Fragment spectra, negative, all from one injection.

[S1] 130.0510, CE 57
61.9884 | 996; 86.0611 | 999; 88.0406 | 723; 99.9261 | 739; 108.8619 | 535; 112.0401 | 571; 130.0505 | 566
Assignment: Composition C5H8NO3-; not identified further. (p = 1.00). Elutes at 5.1 min.
Assigned peaks: 86.0611: C4H8NO-; 88.0406: C3H6NO2-; 112.0401: C5H6NO2-; 130.0505: C5H8NO3- precursor

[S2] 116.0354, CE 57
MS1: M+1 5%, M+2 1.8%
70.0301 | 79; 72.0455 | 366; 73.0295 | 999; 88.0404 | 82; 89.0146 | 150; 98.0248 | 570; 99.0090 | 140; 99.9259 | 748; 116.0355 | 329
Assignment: Composition C4H6NO3-; not identified further. (p = 1.00). Elutes at 5.5 min.
Assigned peaks: 70.0301: C3H4NO-; 72.0455: C3H6NO-; 73.0295: C3H5O2-; 88.0404: C3H6NO2-; 98.0248: C4H4NO2-; 99.0090: C4H3O3-; 116.0355: C4H6NO3- precursor

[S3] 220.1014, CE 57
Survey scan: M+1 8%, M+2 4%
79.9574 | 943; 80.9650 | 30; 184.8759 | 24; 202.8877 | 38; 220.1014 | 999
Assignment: Ion C9H18NO3S-, likely [M-H]- of C9H19NO3S; structure open. (p = 0.97). Elutes at 5.7 min.
Candidates for C9H19NO3S [M-H]-, with the chance of each: CAPS, O=S(=O)(O)CCCNC1CCCCC1: 0.46; C[N+]1(CCCS(=O)(=O)[O-])CCCCC1: 0.07; other: 0.47

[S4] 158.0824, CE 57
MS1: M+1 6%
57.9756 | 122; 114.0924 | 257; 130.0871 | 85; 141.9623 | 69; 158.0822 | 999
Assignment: Ion C7H12NO3-, likely [M-H]- of C7H13NO3; structure open. (p = 0.91). Elutes at 6.5 min.
Assigned peaks: 114.0924: C6H12NO-; 130.0871: C6H12NO2-; 158.0822: C7H12NO3- precursor
Candidates for C7H13NO3 [M-H]-, with the chance of each: 2-formamido-4-methylpentanoic acid, CC(C)CC(NC=O)C(=O)O: 0.24; 2-formamido-3-methylpentanoic acid, CCC(C)C(NC=O)C(=O)O: 0.03; other: 0.73

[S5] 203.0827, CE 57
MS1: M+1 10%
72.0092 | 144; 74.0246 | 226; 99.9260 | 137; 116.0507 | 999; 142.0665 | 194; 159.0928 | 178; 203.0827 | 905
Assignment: Neutral formula C11H12N2O2 ([M-H]-); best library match Tryptophan, SMILES c12ccccc1c(CC(N)C(=O)O)c[nH]2. Class: Organoheterocyclic compounds / Indoles and derivatives. Elutes at 6.8 min.
Assigned peaks: 72.0092: C2H2NO2-; 74.0246: C2H4NO2- glycinate; 116.0507: C8H6N-; 142.0665: C10H8N-; 159.0928: C10H11N2-; 203.0827: C11H11N2O2- precursor

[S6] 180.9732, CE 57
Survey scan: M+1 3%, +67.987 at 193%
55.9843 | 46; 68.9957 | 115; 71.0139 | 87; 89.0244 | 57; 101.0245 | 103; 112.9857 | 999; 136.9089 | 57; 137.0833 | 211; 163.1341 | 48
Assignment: Ion C3HF3NaO4-, likely [M-H+HCOONa]- of C2HF3O2; structure open. Class: Carboxylic acids and derivatives. Another ion of the same compound would help confirm this. (p = 0.91). Elutes at 7.7 min.
Assigned peaks: 68.9957: CF3-; 112.9857: C2F3O2-

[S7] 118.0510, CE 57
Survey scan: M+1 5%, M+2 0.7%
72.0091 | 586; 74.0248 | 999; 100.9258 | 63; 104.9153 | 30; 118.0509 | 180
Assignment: C4H9NO3, seen as [M-H]-; assigned to threonine, CC(O)C(N)C(=O)O. Class: Carboxylic acids and derivatives. (p = 0.93). Elutes at 8.2 min.
Assigned peaks: 72.0091: C2H2NO2-; 74.0248: C2H4NO2- glycinate; 118.0509: C4H8NO3- precursor
Candidates for C4H9NO3 [M-H]-, with the chance of each: threonine, CC(O)C(N)C(=O)O: 0.93; other: 0.07

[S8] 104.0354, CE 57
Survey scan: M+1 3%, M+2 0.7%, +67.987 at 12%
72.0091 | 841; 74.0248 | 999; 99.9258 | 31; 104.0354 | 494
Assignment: C3H7NO3, seen as [M-H]-; assigned to SERINE, NC(CO)C(=O)O. Class: Carboxylic acids and derivatives. (p = 0.92). Elutes at 8.6 min.
Assigned peaks: 72.0091: C2H2NO2-; 74.0248: C2H4NO2- glycinate; 104.0354: C3H6NO3- precursor
Candidates for C3H7NO3 [M-H]-, with the chance of each: SERINE, NC(CO)C(=O)O: 0.92; other: 0.08

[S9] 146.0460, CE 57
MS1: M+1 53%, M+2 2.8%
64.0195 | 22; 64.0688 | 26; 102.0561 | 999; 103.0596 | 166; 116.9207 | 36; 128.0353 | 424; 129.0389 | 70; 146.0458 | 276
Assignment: No annotation. Elutes at 8.8 min.

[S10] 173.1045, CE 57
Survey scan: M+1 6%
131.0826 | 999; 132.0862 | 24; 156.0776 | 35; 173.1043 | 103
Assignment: Ion C6H13N4O2-, likely [M-H]- of C6H14N4O2; structure open. Class: Carboxylic acids and derivatives. (p = 0.99). Elutes at 9.5 min.
Assigned peaks: 131.0826: C5H11N2O2-; 173.1043: C6H13N4O2- precursor
Candidates for C6H14N4O2 [M-H]-, with the chance of each: Arginine, NC(N)=NCCCC(N)C(=O)O: 0.45; 3-amino-5-(diaminomethylideneamino)pentanoic acid, N=C(N)NCCC(N)CC(=O)O: 0.04; 2-amino-4-[carbamimidoyl(methyl)amino]butanoic acid, CN(CCC(N)C(=O)O)C(=N)N: 0.03; other: 0.48

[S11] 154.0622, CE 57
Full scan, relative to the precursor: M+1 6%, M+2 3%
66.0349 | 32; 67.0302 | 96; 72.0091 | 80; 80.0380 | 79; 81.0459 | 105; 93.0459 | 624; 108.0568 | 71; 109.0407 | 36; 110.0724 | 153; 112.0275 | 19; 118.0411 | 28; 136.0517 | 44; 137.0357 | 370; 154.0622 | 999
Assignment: Neutral formula C6H9N3O2 ([M-H]-); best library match histidine, SMILES NC(Cc1cnc[nH]1)C(=O)O. Compound class: Carboxylic acids and derivatives. Elutes at 9.6 min.
Assigned peaks: 66.0349: C4H4N-; 67.0302: C3H3N2-; 72.0091: C2H2NO2-; 80.0380: C4H4N2-•; 81.0459: C4H5N2-; 93.0459: C5H5N2-; 108.0568: C5H6N3-; 109.0407: C5H5N2O-; 110.0724: C5H8N3-; 118.0411: C6H4N3-; 136.0517: C6H6N3O-; 137.0357: C6H5N2O2-; 154.0622: C6H8N3O2- precursor

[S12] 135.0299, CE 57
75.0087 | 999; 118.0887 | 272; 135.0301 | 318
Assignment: Composition C4H7O5-; not identified further. (p = 1.00). Elutes at 9.6 min.
Assigned peaks: 75.0087: C2H3O3-; 135.0301: C4H7O5- precursor

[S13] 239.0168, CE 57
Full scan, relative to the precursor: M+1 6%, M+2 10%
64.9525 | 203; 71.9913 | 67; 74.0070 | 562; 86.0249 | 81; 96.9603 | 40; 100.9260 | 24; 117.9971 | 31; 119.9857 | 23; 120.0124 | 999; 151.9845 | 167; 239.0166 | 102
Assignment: Level 2: Cystine | C6H12N2O4S2 | [M-H]- | S(CC(N)C(=O)O)SCC(N)C(=O)O Stereochemistry is not determined. Class: Organic acids and derivatives > Carboxylic acids and derivatives. Elutes at 10.0 min.
Assigned peaks: 64.9525: HS2-; 71.9913: C2H2NS-; 74.0070: C2H4NS-; 86.0249: C3H4NO2-; 117.9971: C3H4NO2S-; 120.0124: C3H6NO2S-; 151.9845: C3H6NO2S2-; 239.0166: C6H11N2O4S2- precursor

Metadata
Study organism: Eggerthella lenta
MS platform: Thermo Q Exactive HF hybrid Orbitrap
Sample metadata: material: Bacterial culture supernatant; strain: 2243; sample: HR_2243_TP3i_1; time: 44; chromatography: HILIC; ACQUITY UPLC BEH Amide (150 x 2.1mm,1.7um); arg group: HR
Data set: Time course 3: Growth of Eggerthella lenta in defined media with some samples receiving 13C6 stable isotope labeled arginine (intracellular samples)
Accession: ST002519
